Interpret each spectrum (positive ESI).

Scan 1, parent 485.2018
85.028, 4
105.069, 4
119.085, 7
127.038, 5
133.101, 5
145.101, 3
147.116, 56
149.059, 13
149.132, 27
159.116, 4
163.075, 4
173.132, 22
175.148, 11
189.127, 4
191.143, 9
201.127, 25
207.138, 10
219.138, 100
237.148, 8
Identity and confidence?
The ion is C23H33O11+. Estimated probability 0.93. Eluted at 701 s.
Peak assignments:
  237.148 = C14H21O3+
  219.138 = C14H19O2+
  207.138 = C13H19O2+
  201.127 = C14H17O+
  191.143 = C13H19O+
  175.148 = C13H19+
  173.132 = C13H17+
  159.116 = C12H15+
  149.132 = C11H17+
  149.059 = C9H9O2+
  147.116 = C11H15+
  133.101 = C10H13+
  127.038 = C6H7O3+
  119.085 = C9H11+
  105.069 = C8H9+

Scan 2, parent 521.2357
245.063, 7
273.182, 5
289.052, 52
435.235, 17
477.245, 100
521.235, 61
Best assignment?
Ion C25H38NaO10+, likely [M+Na]+ of C25H38O10; structure open. Estimated probability 0.98. Eluted at 701 s.
Peak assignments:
  521.235 = precursor
  477.245 = C24H38NaO8+ (loss of CO2)
  435.235 = C22H36NaO7+ (loss of C3H2O3)
  289.052 = C9H14NaO9+
  273.182 = C16H26NaO2+
  245.063 = C8H14NaO7+

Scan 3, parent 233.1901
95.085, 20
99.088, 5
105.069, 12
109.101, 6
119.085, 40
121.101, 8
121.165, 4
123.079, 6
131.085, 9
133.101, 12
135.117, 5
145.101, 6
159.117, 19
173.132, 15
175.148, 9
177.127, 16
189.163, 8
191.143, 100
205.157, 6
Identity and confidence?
The ion is C16H25O+. Estimated probability 1.00. Eluted at 702 s.
Peak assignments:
  191.143 = C13H19O+ (loss of C3H6)
  189.163 = C14H21+ (loss of C2H4O)
  177.127 = C12H17O+ (loss of C4H8)
  175.148 = C13H19+ (loss of C3H6O)
  173.132 = C13H17+ (loss of C3H8O)
  159.117 = C12H15+ (loss of C4H10O)
  145.101 = C11H13+ (loss of C5H12O)
  135.117 = C10H15+ (loss of C6H10O)
  133.101 = C10H13+
  131.085 = C10H11+
  123.079 = C8H11O+
  121.101 = C9H13+
  119.085 = C9H11+
  109.101 = C8H13+
  105.069 = C8H9+
  95.085 = C7H11+

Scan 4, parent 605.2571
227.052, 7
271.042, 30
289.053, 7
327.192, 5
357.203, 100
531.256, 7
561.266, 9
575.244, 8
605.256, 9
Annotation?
Ion C29H42NaO12+, likely [M+Na]+ of C29H42O12; structure open. Likely class: Prenol lipids. Estimated probability 0.98. Eluted at 706 s.
Peak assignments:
  605.256 = precursor
  575.244 = C28H40NaO11+ (loss of CH2O)
  561.266 = C28H42NaO10+ (loss of CO2)
  531.256 = C29H39O9+ (loss of H3NaO3)
  357.203 = C20H30NaO4+
  327.192 = C19H28NaO3+
  289.053 = C9H14NaO9+
  271.042 = C9H12NaO8+
  227.052 = C8H12NaO6+

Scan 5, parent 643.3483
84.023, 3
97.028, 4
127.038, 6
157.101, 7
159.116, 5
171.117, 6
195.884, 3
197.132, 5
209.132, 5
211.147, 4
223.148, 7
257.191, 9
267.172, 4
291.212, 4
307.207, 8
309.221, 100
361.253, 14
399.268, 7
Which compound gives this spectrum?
The ion is C36H51O10+. Estimated probability 0.93. Eluted at 710 s.
Peak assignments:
  399.268 = C29H35O+
  309.221 = C22H29O+
  223.148 = C17H19+
  211.147 = C16H19+
  209.132 = C16H17+
  197.132 = C15H17+
  171.117 = C13H15+
  159.116 = C12H15+
  157.101 = C12H13+
  127.038 = C6H7O3+
  97.028 = C5H5O2+

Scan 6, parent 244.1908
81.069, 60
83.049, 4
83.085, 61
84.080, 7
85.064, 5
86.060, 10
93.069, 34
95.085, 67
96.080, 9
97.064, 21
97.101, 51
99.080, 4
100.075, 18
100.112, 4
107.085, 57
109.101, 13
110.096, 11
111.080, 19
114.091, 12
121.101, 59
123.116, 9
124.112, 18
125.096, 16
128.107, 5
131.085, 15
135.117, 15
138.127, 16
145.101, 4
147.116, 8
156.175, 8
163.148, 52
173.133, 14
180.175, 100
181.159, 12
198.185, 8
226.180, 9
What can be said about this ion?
Ion C13H26NO3+, likely [M+H]+ of C13H25NO3; structure open. Likely class: Fatty Acyls. Estimated probability 0.99. Eluted at 712 s.
Ranked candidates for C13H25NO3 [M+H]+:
  13-amino-13-oxotridecanoic acid, NC(=O)CCCCCCCCCCCC(=O)O (in silico): 0.14
  something else: 0.86
Peak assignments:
  226.180 = C13H24NO2+ (loss of H2O)
  198.185 = C12H24NO+ (loss of CH2O2)
  181.159 = C12H21O+ (loss of CH5NO2)
  180.175 = C12H22N+ (loss of CH2O2 + H2O)
  173.133 = C13H17+ (loss of H9NO3)
  163.148 = C12H19+ (loss of CH7NO3)
  156.175 = C10H22N+ (loss of C3H4O3)
  147.116 = C11H15+ (loss of C2H11NO3)
  138.127 = C9H16N+
  135.117 = C10H15+
  131.085 = C10H11+
  128.107 = C7H14NO+
  125.096 = C8H13O+
  124.112 = C8H14N+
  123.116 = C9H15+
  121.101 = C9H13+
  114.091 = C6H12NO+
  111.080 = C7H11O+
  110.096 = C7H12N+
  109.101 = C8H13+
  107.085 = C8H11+
  100.075 = C5H10NO+
  99.080 = C6H11O+
  97.101 = C7H13+
  97.064 = C6H9O+
  96.080 = C6H10N+
  95.085 = C7H11+
  93.069 = C7H9+
  86.060 = C4H8NO+
  85.064 = C5H9O+
  84.080 = C5H10N+
  83.085 = C6H11+
  83.049 = C5H7O+
  81.069 = C6H9+

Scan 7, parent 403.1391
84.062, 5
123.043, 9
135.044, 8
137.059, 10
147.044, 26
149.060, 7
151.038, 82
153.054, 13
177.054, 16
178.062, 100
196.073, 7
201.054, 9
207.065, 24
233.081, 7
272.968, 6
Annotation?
Tentative composition C21H23O8+. Estimated probability 0.82. Eluted at 715 s.
Peak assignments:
  233.081 = C13H13O4+
  207.065 = C11H11O4+
  201.054 = C12H9O3+
  178.062 = C10H10O3+•
  177.054 = C10H9O3+
  153.054 = C8H9O3+
  151.038 = C8H7O3+
  149.060 = C9H9O2+
  147.044 = C9H7O2+
  137.059 = C8H9O2+
  135.044 = C8H7O2+
  123.043 = C7H7O2+

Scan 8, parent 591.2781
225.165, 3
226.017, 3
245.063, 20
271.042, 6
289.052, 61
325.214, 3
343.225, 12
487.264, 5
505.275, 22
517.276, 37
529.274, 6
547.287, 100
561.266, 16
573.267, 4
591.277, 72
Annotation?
Ion C29H44NaO11+, likely [M+Na]+ of C29H44O11; structure open. Estimated probability 0.96. Eluted at 715 s.
Peak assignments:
  591.277 = precursor
  561.266 = C28H42NaO10+ (loss of CH2O)
  547.287 = C28H44NaO9+ (loss of CO2)
  529.274 = C28H42NaO8+ (loss of CH2O3)
  517.276 = C27H42NaO8+ (loss of C2H2O3)
  505.275 = C26H42NaO8+ (loss of C3H2O3)
  487.264 = C26H40NaO7+
  343.225 = C22H31O3+
  289.052 = C9H14NaO9+
  271.042 = C9H12NaO8+
  245.063 = C8H14NaO7+

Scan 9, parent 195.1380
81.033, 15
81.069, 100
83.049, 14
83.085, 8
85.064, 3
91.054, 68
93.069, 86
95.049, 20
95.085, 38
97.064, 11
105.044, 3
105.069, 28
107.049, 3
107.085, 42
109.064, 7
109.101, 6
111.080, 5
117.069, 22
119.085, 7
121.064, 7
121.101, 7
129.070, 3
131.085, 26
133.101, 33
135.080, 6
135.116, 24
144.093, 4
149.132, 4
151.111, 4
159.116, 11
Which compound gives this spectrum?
The ion is C12H19O2+. Estimated probability 1.00. Eluted at 715 s.
Peak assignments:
  159.116 = C12H15+ (loss of 2 H2O)
  151.111 = C10H15O+ (loss of C2H4O)
  149.132 = C11H17+ (loss of CH2O2)
  135.116 = C10H15+ (loss of C2H4O2)
  135.080 = C9H11O+ (loss of C3H8O)
  133.101 = C10H13+ (loss of C2H6O2)
  131.085 = C10H11+ (loss of C2H8O2)
  121.101 = C9H13+ (loss of C3H6O2)
  121.064 = C8H9O+ (loss of C4H10O)
  119.085 = C9H11+ (loss of C3H8O2)
  117.069 = C9H9+ (loss of C3H10O2)
  111.080 = C7H11O+ (loss of C5H8O)
  109.101 = C8H13+ (loss of C4H6O2)
  109.064 = C7H9O+ (loss of C5H10O)
  107.085 = C8H11+ (loss of C4H8O2)
  105.069 = C8H9+ (loss of C4H10O2)
  97.064 = C6H9O+ (loss of C6H10O)
  95.085 = C7H11+
  95.049 = C6H7O+
  93.069 = C7H9+
  91.054 = C7H7+
  83.085 = C6H11+
  83.049 = C5H7O+
  81.069 = C6H9+
  81.033 = C5H5O+

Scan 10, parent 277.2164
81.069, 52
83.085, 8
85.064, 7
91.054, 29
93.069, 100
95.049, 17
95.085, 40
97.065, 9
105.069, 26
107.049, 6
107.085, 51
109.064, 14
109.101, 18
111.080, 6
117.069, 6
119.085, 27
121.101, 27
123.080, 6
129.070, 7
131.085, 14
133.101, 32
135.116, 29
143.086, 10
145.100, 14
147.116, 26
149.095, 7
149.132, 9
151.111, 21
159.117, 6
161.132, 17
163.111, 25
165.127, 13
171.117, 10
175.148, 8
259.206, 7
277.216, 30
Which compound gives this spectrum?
The ion is C18H29O2+. Estimated probability 1.00. Eluted at 716 s.
Peak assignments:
  277.216 = precursor
  175.148 = C13H19+
  165.127 = C11H17O+
  163.111 = C11H15O+
  161.132 = C12H17+
  159.117 = C12H15+
  151.111 = C10H15O+
  149.132 = C11H17+
  149.095 = C10H13O+
  147.116 = C11H15+
  145.100 = C11H13+
  143.086 = C11H11+
  135.116 = C10H15+
  133.101 = C10H13+
  131.085 = C10H11+
  129.070 = C10H9+
  123.080 = C8H11O+
  121.101 = C9H13+
  119.085 = C9H11+
  117.069 = C9H9+
  111.080 = C7H11O+
  109.101 = C8H13+
  109.064 = C7H9O+
  107.085 = C8H11+
  107.049 = C7H7O+
  105.069 = C8H9+
  97.065 = C6H9O+
  95.085 = C7H11+
  95.049 = C6H7O+
  93.069 = C7H9+
  91.054 = C7H7+
  85.064 = C5H9O+
  83.085 = C6H11+
  81.069 = C6H9+

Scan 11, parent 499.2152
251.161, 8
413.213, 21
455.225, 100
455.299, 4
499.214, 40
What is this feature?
Ion C22H36NaO11+, likely [M+Na]+ of C22H36O11; structure open. Estimated probability 0.92. Eluted at 720 s.
Peak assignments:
  499.214 = precursor
  455.225 = C21H36NaO9+ (loss of CO2)
  413.213 = C19H34NaO8+ (loss of C3H2O3)
  251.161 = C13H24NaO3+

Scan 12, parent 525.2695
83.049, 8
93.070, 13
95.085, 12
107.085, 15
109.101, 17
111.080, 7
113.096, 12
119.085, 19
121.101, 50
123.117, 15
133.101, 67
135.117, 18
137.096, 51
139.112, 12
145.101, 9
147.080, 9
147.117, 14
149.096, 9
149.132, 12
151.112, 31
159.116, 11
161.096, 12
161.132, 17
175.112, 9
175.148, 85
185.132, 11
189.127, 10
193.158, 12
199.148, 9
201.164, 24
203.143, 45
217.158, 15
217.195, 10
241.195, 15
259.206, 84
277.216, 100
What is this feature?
The ion is C27H41O10+. Estimated probability 0.92. Eluted at 721 s.
Peak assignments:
  277.216 = C18H29O2+
  259.206 = C18H27O+
  241.195 = C18H25+
  217.195 = C16H25+
  217.158 = C15H21O+
  203.143 = C14H19O+
  201.164 = C15H21+
  199.148 = C15H19+
  193.158 = C13H21O+
  189.127 = C13H17O+
  185.132 = C14H17+
  175.148 = C13H19+
  175.112 = C12H15O+
  161.132 = C12H17+
  161.096 = C11H13O+
  159.116 = C12H15+
  151.112 = C10H15O+
  149.132 = C11H17+
  149.096 = C10H13O+
  147.117 = C11H15+
  147.080 = C10H11O+
  145.101 = C11H13+
  139.112 = C9H15O+
  137.096 = C9H13O+
  135.117 = C10H15+
  133.101 = C10H13+
  123.117 = C9H15+
  121.101 = C9H13+
  119.085 = C9H11+
  113.096 = C7H13O+
  111.080 = C7H11O+
  109.101 = C8H13+
  107.085 = C8H11+
  95.085 = C7H11+
  93.070 = C7H9+
  83.049 = C5H7O+

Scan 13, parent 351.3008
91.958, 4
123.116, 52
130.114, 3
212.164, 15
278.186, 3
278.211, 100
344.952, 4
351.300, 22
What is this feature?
Ion C21H39N2O2+, likely [M+H]+ of C21H38N2O2; structure open. Estimated probability 0.94. Eluted at 726 s.
Ranked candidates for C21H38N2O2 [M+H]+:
  CCCCCCCCC1CC(=O)N(C2CC(C)(C)NC(C)(C)C2)C1=O: 0.23
  CCC1C(=O)N(C2CC(C)(C)NC(C)(C)C2)C(=O)C1C(C)(CC)CC: 0.05
  CCC(C)(C)CC1C(=O)N(C2CC(C)(C)NC(C)(C)C2)C(=O)C1(C)C: 0.04
  something else: 0.68
Peak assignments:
  351.300 = precursor
  278.211 = C17H28NO2+ (loss of C4H11N)
  212.164 = C12H22NO2+
  123.116 = C9H15+

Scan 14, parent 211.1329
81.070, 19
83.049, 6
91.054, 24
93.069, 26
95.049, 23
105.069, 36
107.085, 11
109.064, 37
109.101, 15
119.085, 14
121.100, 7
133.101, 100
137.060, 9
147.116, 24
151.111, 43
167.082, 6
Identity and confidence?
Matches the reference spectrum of Jasmonic acid. Formula C12H18O3, ion [M+H]+, structure CCC=CCC1C(=O)CCC1CC(=O)O. Compound class: Lipids and lipid-like molecules > Fatty Acyls. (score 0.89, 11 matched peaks). Eluted at 727 s.
Peak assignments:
  151.111 = C10H15O+ from *C1CCC(=O)C1CC=CCC
  147.116 = C11H15+ (loss of CH2O2 + H2O)
  137.060 = C8H9O2+ (loss of C4H10O)
  133.101 = C10H13+ (loss of C2H6O3)
  109.101 = C8H13+
  109.064 = C7H9O+
  105.069 = C8H9+
  95.049 = C6H7O+
  93.069 = C7H9+
  91.054 = C7H7+
  81.070 = C6H9+

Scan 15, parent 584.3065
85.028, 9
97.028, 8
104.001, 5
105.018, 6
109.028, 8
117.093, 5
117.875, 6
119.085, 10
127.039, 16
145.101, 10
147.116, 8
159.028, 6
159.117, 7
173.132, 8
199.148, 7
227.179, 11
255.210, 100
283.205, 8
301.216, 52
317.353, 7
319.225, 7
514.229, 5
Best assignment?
Ion C29H46NO11+, likely [M+NH4]+ of C29H42O11; structure open. Estimated probability 0.95. Eluted at 730 s.
Peak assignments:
  319.225 = C20H31O3+
  283.205 = C20H27O+
  255.210 = C19H27+
  227.179 = C17H23+
  199.148 = C15H19+
  173.132 = C13H17+
  159.117 = C12H15+
  159.028 = C6H7O5+
  147.116 = C11H15+
  145.101 = C11H13+
  127.039 = C6H7O3+
  119.085 = C9H11+
  109.028 = C6H5O2+
  105.018 = C3H5O4+
  97.028 = C5H5O2+
  85.028 = C4H5O2+

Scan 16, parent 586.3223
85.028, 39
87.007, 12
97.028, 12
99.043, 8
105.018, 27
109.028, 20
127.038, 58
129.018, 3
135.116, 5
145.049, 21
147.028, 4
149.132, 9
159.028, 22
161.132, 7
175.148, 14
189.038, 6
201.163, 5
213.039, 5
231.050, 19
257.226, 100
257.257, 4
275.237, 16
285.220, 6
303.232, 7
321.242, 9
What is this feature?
Ion C29H48NO11+, likely [M+NH4]+ of C29H44O11; structure open. Estimated probability 0.97. Eluted at 732 s.
Peak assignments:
  321.242 = C20H33O3+
  285.220 = C20H29O+
  257.226 = C19H29+
  231.050 = C9H11O7+
  213.039 = C9H9O6+
  201.163 = C15H21+
  189.038 = C7H9O6+
  175.148 = C13H19+
  161.132 = C12H17+
  159.028 = C6H7O5+
  149.132 = C11H17+
  147.028 = C5H7O5+
  145.049 = C6H9O4+
  135.116 = C10H15+
  127.038 = C6H7O3+
  109.028 = C6H5O2+
  105.018 = C3H5O4+
  99.043 = C5H7O2+
  97.028 = C5H5O2+
  87.007 = C3H3O3+
  85.028 = C4H5O2+

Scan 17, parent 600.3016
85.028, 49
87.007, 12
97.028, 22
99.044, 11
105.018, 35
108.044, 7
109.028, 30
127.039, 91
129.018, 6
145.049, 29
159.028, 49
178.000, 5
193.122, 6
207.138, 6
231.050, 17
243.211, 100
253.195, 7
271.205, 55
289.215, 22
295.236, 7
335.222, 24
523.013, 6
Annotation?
Ion C29H46NO12+, likely [M+NH4]+ of C29H42O12; structure open. Estimated probability 0.98. Eluted at 736 s.
Peak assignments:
  289.215 = C19H29O2+
  271.205 = C19H27O+
  253.195 = C19H25+
  243.211 = C18H27+
  207.138 = C13H19O2+
  193.122 = C12H17O2+
  159.028 = C6H7O5+
  145.049 = C6H9O4+
  129.018 = C5H5O4+
  127.039 = C6H7O3+
  109.028 = C6H5O2+
  105.018 = C3H5O4+
  99.044 = C5H7O2+
  97.028 = C5H5O2+
  87.007 = C3H3O3+
  85.028 = C4H5O2+

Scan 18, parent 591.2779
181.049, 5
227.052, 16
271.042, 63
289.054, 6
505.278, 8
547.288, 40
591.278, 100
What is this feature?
Ion C29H44NaO11+, likely [M+Na]+ of C29H44O11; structure open. Estimated probability 0.95. Eluted at 736 s.
Peak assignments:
  591.278 = precursor
  505.278 = C28H41O8+ (loss of CH3NaO3)
  289.054 = C11H13O9+
  271.042 = C9H12NaO8+
  227.052 = C8H12NaO6+
  181.049 = C9H9O4+

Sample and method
Sample origin: Sorghum bicolor
MS platform: Orbitrap Fusion
Study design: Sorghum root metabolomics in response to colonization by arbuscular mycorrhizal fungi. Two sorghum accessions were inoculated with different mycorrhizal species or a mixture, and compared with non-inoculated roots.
Strain: accession PI29
Material: root
Method: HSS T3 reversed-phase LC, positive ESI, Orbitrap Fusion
Project: Sorghum Root Metabolomics
